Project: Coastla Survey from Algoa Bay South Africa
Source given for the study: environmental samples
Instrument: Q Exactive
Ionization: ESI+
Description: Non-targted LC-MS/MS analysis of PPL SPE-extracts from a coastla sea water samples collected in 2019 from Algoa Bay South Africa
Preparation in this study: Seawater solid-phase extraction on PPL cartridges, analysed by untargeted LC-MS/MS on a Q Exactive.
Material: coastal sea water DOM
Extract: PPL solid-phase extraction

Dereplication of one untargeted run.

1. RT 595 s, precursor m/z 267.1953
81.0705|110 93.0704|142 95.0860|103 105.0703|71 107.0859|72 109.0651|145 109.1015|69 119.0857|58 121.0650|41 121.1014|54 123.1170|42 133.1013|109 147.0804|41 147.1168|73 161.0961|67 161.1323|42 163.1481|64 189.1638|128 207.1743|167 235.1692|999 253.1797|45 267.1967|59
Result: Ion formula C16H27O3+; adduct and structure open.
Peak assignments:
81.0705 C6H9+
93.0704 C7H9+
95.0860 C7H11+
105.0703 C8H9+
107.0859 C8H11+
109.0651 C7H9O+
109.1015 C8H13+
119.0857 C9H11+
121.0650 C8H9O+
123.1170 C9H15+
147.1168 C11H15+
161.1323 C12H17+
163.1481 C12H19+
189.1638 C14H21+
207.1743 C14H23O+
235.1692 C15H23O2+
253.1797 C15H25O3+
267.1967 C16H27O3+ (precursor)

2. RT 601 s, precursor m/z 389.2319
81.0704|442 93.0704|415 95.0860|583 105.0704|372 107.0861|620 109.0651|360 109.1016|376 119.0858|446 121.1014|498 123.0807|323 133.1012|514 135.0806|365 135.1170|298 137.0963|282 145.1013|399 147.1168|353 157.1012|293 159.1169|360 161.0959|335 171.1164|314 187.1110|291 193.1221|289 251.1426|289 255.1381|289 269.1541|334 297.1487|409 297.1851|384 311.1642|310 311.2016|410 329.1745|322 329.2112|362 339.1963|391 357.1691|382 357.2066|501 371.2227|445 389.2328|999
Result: Ion formula C23H33O5+; adduct and structure open.
Peak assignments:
81.0704 C6H9+
93.0704 C7H9+
95.0860 C7H11+
105.0704 C8H9+
107.0861 C8H11+
109.0651 C7H9O+
109.1016 C8H13+
119.0858 C9H11+
135.1170 C10H15+
137.0963 C9H13O+
147.1168 C11H15+
157.1012 C12H13+
171.1164 C13H15+
187.1110 C13H15O+
193.1221 C12H17O2+
255.1381 C17H19O2+
269.1541 C18H21O2+
297.1851 C20H25O2+
311.1642 C20H23O3+
311.2016 C21H27O2+
329.1745 C20H25O4+
329.2112 C21H29O3+
339.1963 C22H27O3+
357.2066 C22H29O4+
371.2227 C23H31O4+
389.2328 C23H33O5+ (precursor)

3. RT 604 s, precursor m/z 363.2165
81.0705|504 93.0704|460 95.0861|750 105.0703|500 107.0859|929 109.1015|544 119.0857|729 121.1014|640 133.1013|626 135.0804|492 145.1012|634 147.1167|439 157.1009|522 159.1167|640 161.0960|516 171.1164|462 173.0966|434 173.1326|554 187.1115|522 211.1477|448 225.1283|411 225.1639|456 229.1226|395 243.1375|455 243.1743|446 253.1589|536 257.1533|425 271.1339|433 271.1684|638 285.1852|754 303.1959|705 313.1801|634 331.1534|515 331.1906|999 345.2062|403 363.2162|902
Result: Likely formula C21H30O5 ([M+H]+, ion C21H31O5+).
Peak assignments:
81.0705 C6H9+
93.0704 C7H9+
95.0861 C7H11+
105.0703 C8H9+
107.0859 C8H11+
109.1015 C8H13+
119.0857 C9H11+
147.1167 C11H15+
157.1009 C12H13+
171.1164 C13H15+
173.1326 C13H17+
187.1115 C13H15O+
211.1477 C16H19+
225.1639 C17H21+
229.1226 C15H17O2+
243.1375 C16H19O2+
243.1743 C17H23O+
253.1589 C18H21O+
257.1533 C17H21O2+
285.1852 C19H25O2+
303.1959 C19H27O3+
313.1801 C20H25O3+
331.1906 C20H27O4+
345.2062 C21H29O4+
363.2162 C21H31O5+ (precursor)

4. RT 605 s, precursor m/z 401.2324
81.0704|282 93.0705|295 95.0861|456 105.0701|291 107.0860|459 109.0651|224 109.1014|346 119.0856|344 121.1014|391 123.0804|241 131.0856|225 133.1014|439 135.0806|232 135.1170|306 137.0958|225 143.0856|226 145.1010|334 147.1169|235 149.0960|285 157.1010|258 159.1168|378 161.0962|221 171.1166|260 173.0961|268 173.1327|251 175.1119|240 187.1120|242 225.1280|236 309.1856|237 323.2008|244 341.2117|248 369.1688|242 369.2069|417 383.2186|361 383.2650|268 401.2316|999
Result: Ion formula C24H33O5+; adduct and structure open.
Peak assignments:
81.0704 C6H9+
93.0705 C7H9+
95.0861 C7H11+
105.0701 C8H9+
107.0860 C8H11+
109.0651 C7H9O+
109.1014 C8H13+
119.0856 C9H11+
131.0856 C10H11+
135.1170 C10H15+
137.0958 C9H13O+
143.0856 C11H11+
147.1169 C11H15+
149.0960 C10H13O+
157.1010 C12H13+
171.1166 C13H15+
173.1327 C13H17+
175.1119 C12H15O+
187.1120 C13H15O+
225.1280 C16H17O+
309.1856 C21H25O2+
323.2008 C22H27O2+
341.2117 C22H29O3+
369.2069 C23H29O4+
401.2316 C24H33O5+ (precursor)

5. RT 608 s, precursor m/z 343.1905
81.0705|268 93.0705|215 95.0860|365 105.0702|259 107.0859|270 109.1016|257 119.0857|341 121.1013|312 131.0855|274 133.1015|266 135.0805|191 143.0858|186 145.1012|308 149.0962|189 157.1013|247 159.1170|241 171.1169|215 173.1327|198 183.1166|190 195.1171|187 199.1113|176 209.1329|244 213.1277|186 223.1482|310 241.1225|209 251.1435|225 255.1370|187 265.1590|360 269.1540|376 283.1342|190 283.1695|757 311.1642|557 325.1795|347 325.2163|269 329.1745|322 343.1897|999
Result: Ion formula C21H27O4+; adduct and structure open.
Peak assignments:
81.0705 C6H9+
93.0705 C7H9+
95.0860 C7H11+
105.0702 C8H9+
107.0859 C8H11+
109.1016 C8H13+
119.0857 C9H11+
131.0855 C10H11+
143.0858 C11H11+
149.0962 C10H13O+
157.1013 C12H13+
171.1169 C13H15+
173.1327 C13H17+
183.1166 C14H15+
195.1171 C15H15+
199.1113 C14H15O+
209.1329 C16H17+
213.1277 C15H17O+
223.1482 C17H19+
241.1225 C16H17O2+
251.1435 C18H19O+
265.1590 C19H21O+
269.1540 C18H21O2+
283.1695 C19H23O2+
311.1642 C20H23O3+
325.1795 C21H25O3+
329.1745 C20H25O4+
343.1897 C21H27O4+ (precursor)

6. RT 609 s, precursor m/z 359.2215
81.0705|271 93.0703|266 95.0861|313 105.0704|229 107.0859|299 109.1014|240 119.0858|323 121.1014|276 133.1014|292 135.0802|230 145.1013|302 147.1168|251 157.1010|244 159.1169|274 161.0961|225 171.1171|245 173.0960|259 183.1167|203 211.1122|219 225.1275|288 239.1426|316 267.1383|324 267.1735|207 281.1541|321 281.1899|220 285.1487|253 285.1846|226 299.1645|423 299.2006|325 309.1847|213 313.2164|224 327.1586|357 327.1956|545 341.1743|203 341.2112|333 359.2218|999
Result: Ion formula C22H31O4+; adduct and structure open.
Peak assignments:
81.0705 C6H9+
93.0703 C7H9+
95.0861 C7H11+
105.0704 C8H9+
107.0859 C8H11+
109.1014 C8H13+
119.0858 C9H11+
147.1168 C11H15+
157.1010 C12H13+
171.1171 C13H15+
183.1167 C14H15+
211.1122 C15H15O+
225.1275 C16H17O+
239.1426 C17H19O+
281.1541 C19H21O2+
281.1899 C20H25O+
285.1487 C18H21O3+
285.1846 C19H25O2+
299.1645 C19H23O3+
299.2006 C20H27O2+
309.1847 C21H25O2+
313.2164 C21H29O2+
327.1956 C21H27O3+
341.2112 C22H29O3+
359.2218 C22H31O4+ (precursor)

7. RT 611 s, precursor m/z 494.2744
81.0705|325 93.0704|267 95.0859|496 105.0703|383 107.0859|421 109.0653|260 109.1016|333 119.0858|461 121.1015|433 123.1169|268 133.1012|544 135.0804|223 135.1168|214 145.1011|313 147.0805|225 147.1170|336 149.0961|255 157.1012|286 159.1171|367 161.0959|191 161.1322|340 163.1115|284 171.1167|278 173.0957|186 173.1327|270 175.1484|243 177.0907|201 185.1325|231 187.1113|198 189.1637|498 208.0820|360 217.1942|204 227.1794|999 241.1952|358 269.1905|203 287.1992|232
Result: Ion formula C26H40NO8+; adduct and structure open.
Peak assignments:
81.0705 C6H9+
93.0704 C7H9+
95.0859 C7H11+
105.0703 C8H9+
107.0859 C8H11+
109.0653 C7H9O+
109.1016 C8H13+
119.0858 C9H11+
123.1169 C9H15+
135.1168 C10H15+
147.0805 C10H11O+
147.1170 C11H15+
149.0961 C10H13O+
157.1012 C12H13+
161.1322 C12H17+
163.1115 C11H15O+
171.1167 C13H15+
173.1327 C13H17+
175.1484 C13H19+
177.0907 C11H13O2+
185.1325 C14H17+
187.1113 C13H15O+
189.1637 C14H21+
208.0820 C7H14NO6+
227.1794 C17H23+
241.1952 C18H25+
269.1905 C19H25O+

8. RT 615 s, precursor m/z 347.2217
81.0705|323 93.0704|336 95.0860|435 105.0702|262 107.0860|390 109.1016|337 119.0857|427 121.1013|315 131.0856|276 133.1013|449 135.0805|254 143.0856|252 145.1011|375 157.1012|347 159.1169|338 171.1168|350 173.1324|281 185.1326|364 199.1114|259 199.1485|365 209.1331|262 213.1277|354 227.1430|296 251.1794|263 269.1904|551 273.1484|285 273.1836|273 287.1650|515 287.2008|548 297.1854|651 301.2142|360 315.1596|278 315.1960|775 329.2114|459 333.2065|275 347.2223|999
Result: Ion formula C21H31O4+; adduct and structure open.
Peak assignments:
81.0705 C6H9+
93.0704 C7H9+
95.0860 C7H11+
105.0702 C8H9+
107.0860 C8H11+
109.1016 C8H13+
119.0857 C9H11+
131.0856 C10H11+
143.0856 C11H11+
157.1012 C12H13+
171.1168 C13H15+
173.1324 C13H17+
185.1326 C14H17+
199.1114 C14H15O+
199.1485 C15H19+
213.1277 C15H17O+
227.1430 C16H19O+
251.1794 C19H23+
269.1904 C19H25O+
273.1484 C17H21O3+
287.1650 C18H23O3+
287.2008 C19H27O2+
297.1854 C20H25O2+
315.1960 C20H27O3+
329.2114 C21H29O3+
333.2065 C20H29O4+
347.2223 C21H31O4+ (precursor)

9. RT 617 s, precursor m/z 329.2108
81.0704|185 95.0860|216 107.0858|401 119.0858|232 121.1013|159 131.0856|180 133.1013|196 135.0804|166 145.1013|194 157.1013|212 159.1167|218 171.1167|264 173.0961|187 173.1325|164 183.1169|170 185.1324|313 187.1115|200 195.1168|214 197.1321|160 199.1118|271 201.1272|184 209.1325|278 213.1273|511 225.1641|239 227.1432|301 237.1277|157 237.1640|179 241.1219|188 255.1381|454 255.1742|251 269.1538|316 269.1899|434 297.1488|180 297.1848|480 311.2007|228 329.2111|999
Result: Ion formula C21H29O3+; adduct and structure open.
Peak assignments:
81.0704 C6H9+
95.0860 C7H11+
107.0858 C8H11+
119.0858 C9H11+
131.0856 C10H11+
157.1013 C12H13+
171.1167 C13H15+
173.1325 C13H17+
183.1169 C14H15+
185.1324 C14H17+
187.1115 C13H15O+
195.1168 C15H15+
197.1321 C15H17+
199.1118 C14H15O+
201.1272 C14H17O+
209.1325 C16H17+
213.1273 C15H17O+
225.1641 C17H21+
227.1432 C16H19O+
237.1640 C18H21+
241.1219 C16H17O2+
255.1381 C17H19O2+
255.1742 C18H23O+
269.1538 C18H21O2+
269.1899 C19H25O+
297.1848 C20H25O2+
311.2007 C21H27O2+
329.2111 C21H29O3+ (precursor)

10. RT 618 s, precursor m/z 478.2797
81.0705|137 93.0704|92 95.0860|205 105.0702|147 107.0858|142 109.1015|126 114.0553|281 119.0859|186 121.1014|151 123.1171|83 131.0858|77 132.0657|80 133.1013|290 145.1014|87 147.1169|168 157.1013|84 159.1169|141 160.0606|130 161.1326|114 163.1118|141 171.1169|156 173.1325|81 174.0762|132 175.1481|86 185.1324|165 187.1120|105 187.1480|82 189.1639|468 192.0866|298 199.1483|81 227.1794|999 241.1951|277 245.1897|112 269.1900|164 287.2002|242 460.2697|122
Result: Ion formula C26H40NO7+; adduct and structure open.
Peak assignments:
81.0705 C6H9+
93.0704 C7H9+
95.0860 C7H11+
105.0702 C8H9+
107.0858 C8H11+
109.1015 C8H13+
114.0553 C5H8NO2+
119.0859 C9H11+
123.1171 C9H15+
131.0858 C10H11+
132.0657 C5H10NO3+
147.1169 C11H15+
157.1013 C12H13+
160.0606 C6H10NO4+
161.1326 C12H17+
163.1118 C11H15O+
171.1169 C13H15+
173.1325 C13H17+
174.0762 C7H12NO4+
175.1481 C13H19+
185.1324 C14H17+
187.1120 C13H15O+
187.1480 C14H19+
189.1639 C14H21+
192.0866 C7H14NO5+
199.1483 C15H19+
227.1794 C17H23+
241.1951 C18H25+
245.1897 C17H25O+
269.1900 C19H25O+
287.2002 C19H27O2+
460.2697 C26H38NO6+

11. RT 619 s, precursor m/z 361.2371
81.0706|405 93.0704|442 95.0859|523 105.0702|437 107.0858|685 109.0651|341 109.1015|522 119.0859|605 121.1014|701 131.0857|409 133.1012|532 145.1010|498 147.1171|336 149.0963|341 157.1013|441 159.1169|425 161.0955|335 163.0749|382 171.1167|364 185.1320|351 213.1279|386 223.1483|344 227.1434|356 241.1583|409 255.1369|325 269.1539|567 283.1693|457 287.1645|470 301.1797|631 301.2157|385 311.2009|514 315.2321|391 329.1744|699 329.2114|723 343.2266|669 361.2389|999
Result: Ion formula C22H33O4+; adduct and structure open.
Peak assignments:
81.0706 C6H9+
93.0704 C7H9+
95.0859 C7H11+
105.0702 C8H9+
107.0858 C8H11+
109.0651 C7H9O+
109.1015 C8H13+
119.0859 C9H11+
131.0857 C10H11+
147.1171 C11H15+
149.0963 C10H13O+
157.1013 C12H13+
163.0749 C10H11O2+
171.1167 C13H15+
185.1320 C14H17+
213.1279 C15H17O+
227.1434 C16H19O+
241.1583 C17H21O+
283.1693 C19H23O2+
287.1645 C18H23O3+
301.1797 C19H25O3+
301.2157 C20H29O2+
311.2009 C21H27O2+
315.2321 C21H31O2+
329.2114 C21H29O3+
343.2266 C22H31O3+
361.2389 C22H33O4+ (precursor)

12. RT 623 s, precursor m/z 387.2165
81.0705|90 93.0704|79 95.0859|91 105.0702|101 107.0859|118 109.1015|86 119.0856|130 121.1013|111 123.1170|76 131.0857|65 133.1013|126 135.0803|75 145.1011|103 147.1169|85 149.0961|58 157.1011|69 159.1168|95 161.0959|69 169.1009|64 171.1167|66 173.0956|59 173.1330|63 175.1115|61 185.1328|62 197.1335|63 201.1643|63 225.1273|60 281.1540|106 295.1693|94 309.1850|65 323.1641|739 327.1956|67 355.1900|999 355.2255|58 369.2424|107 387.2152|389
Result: Ion formula C23H31O5+; adduct and structure open.
Peak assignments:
81.0705 C6H9+
93.0704 C7H9+
95.0859 C7H11+
105.0702 C8H9+
107.0859 C8H11+
109.1015 C8H13+
119.0856 C9H11+
123.1170 C9H15+
131.0857 C10H11+
147.1169 C11H15+
149.0961 C10H13O+
157.1011 C12H13+
169.1009 C13H13+
171.1167 C13H15+
173.1330 C13H17+
175.1115 C12H15O+
185.1328 C14H17+
197.1335 C15H17+
201.1643 C15H21+
225.1273 C16H17O+
281.1540 C19H21O2+
295.1693 C20H23O2+
309.1850 C21H25O2+
323.1641 C21H23O3+
327.1956 C21H27O3+
355.1900 C22H27O4+
387.2152 C23H31O5+ (precursor)

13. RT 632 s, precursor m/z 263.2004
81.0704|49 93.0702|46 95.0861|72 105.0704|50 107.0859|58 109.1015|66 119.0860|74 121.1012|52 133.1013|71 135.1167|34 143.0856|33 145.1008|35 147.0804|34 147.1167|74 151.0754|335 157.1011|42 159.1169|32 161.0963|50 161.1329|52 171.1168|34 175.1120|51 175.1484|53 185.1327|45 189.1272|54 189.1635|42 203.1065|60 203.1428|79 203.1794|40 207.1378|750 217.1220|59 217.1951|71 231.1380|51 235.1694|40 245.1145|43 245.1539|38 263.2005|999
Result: Ion formula C17H27O2+; adduct and structure open.
Peak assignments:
81.0704 C6H9+
93.0702 C7H9+
95.0861 C7H11+
105.0704 C8H9+
107.0859 C8H11+
109.1015 C8H13+
119.0860 C9H11+
135.1167 C10H15+
143.0856 C11H11+
147.0804 C10H11O+
147.1167 C11H15+
151.0754 C9H11O2+
161.1329 C12H17+
175.1120 C12H15O+
175.1484 C13H19+
185.1327 C14H17+
189.1272 C13H17O+
189.1635 C14H21+
203.1428 C14H19O+
203.1794 C15H23+
207.1378 C13H19O2+
217.1951 C16H25+
235.1694 C15H23O2+
263.2005 C17H27O2+ (precursor)

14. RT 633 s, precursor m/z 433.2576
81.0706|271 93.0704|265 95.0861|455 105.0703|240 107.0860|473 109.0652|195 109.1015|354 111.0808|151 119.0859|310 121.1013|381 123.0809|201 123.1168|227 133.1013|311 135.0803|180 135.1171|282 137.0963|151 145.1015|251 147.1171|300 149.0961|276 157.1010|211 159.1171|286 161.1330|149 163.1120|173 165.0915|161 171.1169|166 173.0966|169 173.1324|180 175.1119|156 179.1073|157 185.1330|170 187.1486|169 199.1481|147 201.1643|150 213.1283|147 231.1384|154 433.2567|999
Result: Ion formula C25H37O6+; adduct and structure open.
Peak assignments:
81.0706 C6H9+
93.0704 C7H9+
95.0861 C7H11+
105.0703 C8H9+
107.0860 C8H11+
109.0652 C7H9O+
109.1015 C8H13+
111.0808 C7H11O+
119.0859 C9H11+
123.1168 C9H15+
135.1171 C10H15+
137.0963 C9H13O+
147.1171 C11H15+
149.0961 C10H13O+
157.1010 C12H13+
161.1330 C12H17+
163.1120 C11H15O+
165.0915 C10H13O2+
171.1169 C13H15+
173.1324 C13H17+
175.1119 C12H15O+
179.1073 C11H15O2+
185.1330 C14H17+
187.1486 C14H19+
199.1481 C15H19+
201.1643 C15H21+
213.1283 C15H17O+
231.1384 C15H19O2+
433.2567 C25H37O6+ (precursor)

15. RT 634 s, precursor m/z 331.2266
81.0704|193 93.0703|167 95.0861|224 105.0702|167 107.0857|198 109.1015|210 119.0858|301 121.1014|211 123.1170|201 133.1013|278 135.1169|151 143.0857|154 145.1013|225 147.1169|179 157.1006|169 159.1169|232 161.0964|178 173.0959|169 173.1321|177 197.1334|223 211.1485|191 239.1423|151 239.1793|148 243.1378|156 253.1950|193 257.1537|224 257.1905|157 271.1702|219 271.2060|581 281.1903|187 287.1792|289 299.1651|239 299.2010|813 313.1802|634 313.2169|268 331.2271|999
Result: Ion formula C21H31O3+; adduct and structure open.
Peak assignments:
81.0704 C6H9+
93.0703 C7H9+
95.0861 C7H11+
105.0702 C8H9+
107.0857 C8H11+
109.1015 C8H13+
119.0858 C9H11+
123.1170 C9H15+
135.1169 C10H15+
143.0857 C11H11+
147.1169 C11H15+
157.1006 C12H13+
173.1321 C13H17+
197.1334 C15H17+
211.1485 C16H19+
239.1793 C18H23+
243.1378 C16H19O2+
253.1950 C19H25+
257.1537 C17H21O2+
257.1905 C18H25O+
271.1702 C18H23O2+
271.2060 C19H27O+
281.1903 C20H25O+
299.2010 C20H27O2+
313.2169 C21H29O2+
331.2271 C21H31O3+ (precursor)

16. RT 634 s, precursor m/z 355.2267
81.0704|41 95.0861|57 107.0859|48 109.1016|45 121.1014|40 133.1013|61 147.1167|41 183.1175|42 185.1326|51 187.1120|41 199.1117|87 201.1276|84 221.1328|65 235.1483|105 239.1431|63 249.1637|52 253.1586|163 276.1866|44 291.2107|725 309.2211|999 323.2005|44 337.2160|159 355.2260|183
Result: Ion formula C23H31O3+; adduct and structure open.
Peak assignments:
81.0704 C6H9+
95.0861 C7H11+
107.0859 C8H11+
109.1016 C8H13+
147.1167 C11H15+
183.1175 C14H15+
185.1326 C14H17+
187.1120 C13H15O+
199.1117 C14H15O+
201.1276 C14H17O+
221.1328 C17H17+
235.1483 C18H19+
239.1431 C17H19O+
249.1637 C19H21+
253.1586 C18H21O+
291.2107 C22H27+
309.2211 C22H29O+
323.2005 C22H27O2+
337.2160 C23H29O2+
355.2260 C23H31O3+ (precursor)

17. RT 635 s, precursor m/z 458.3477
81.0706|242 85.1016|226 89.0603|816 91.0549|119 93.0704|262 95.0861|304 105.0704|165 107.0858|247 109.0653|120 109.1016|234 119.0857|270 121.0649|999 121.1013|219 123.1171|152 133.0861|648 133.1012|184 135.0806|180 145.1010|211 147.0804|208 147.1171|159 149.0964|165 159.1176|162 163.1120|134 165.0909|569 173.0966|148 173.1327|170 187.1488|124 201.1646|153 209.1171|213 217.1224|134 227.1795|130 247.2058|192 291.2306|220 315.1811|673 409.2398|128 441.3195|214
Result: Likely formula C25H44O6 ([M+NH4]+, ion C25H48NO6+).
Peak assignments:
81.0706 C6H9+
85.1016 C6H13+
91.0549 C7H7+
93.0704 C7H9+
95.0861 C7H11+
105.0704 C8H9+
107.0858 C8H11+
109.0653 C7H9O+
109.1016 C8H13+
119.0857 C9H11+
121.0649 C8H9O+
123.1171 C9H15+
147.0804 C10H11O+
147.1171 C11H15+
149.0964 C10H13O+
163.1120 C11H15O+
165.0909 C10H13O2+
173.1327 C13H17+
187.1488 C14H19+
201.1646 C15H21+
209.1171 C12H17O3+
217.1224 C14H17O2+
227.1795 C17H23+
247.2058 C17H27O+
315.1811 C16H27O6+
Candidates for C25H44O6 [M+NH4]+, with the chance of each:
CCCCCCC(C)(C)c1ccc(OCCOCCOCCOCCOCCO)cc1, p=0.15
CCCCCCCCCc1ccc(OCCOCCOCCOCCOCCO)cc1, p=0.12
something else, p=0.73

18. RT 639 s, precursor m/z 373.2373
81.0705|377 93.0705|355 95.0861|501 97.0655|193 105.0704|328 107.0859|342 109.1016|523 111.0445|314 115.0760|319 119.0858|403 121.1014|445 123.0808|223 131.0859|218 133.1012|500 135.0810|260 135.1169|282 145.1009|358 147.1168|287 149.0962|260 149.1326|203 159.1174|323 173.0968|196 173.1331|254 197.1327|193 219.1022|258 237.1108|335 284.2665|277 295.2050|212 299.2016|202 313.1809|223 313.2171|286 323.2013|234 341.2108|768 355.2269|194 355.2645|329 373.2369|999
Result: Ion formula C23H33O4+; adduct and structure open.
Peak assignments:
81.0705 C6H9+
93.0705 C7H9+
95.0861 C7H11+
97.0655 C6H9O+
105.0704 C8H9+
107.0859 C8H11+
109.1016 C8H13+
111.0445 C6H7O2+
115.0760 C6H11O2+
119.0858 C9H11+
131.0859 C10H11+
135.1169 C10H15+
147.1168 C11H15+
149.0962 C10H13O+
149.1326 C11H17+
173.1331 C13H17+
197.1327 C15H17+
219.1022 C13H15O3+
295.2050 C21H27O+
299.2016 C20H27O2+
313.1809 C20H25O3+
313.2171 C21H29O2+
323.2013 C22H27O2+
341.2108 C22H29O3+
355.2269 C23H31O3+
373.2369 C23H33O4+ (precursor)
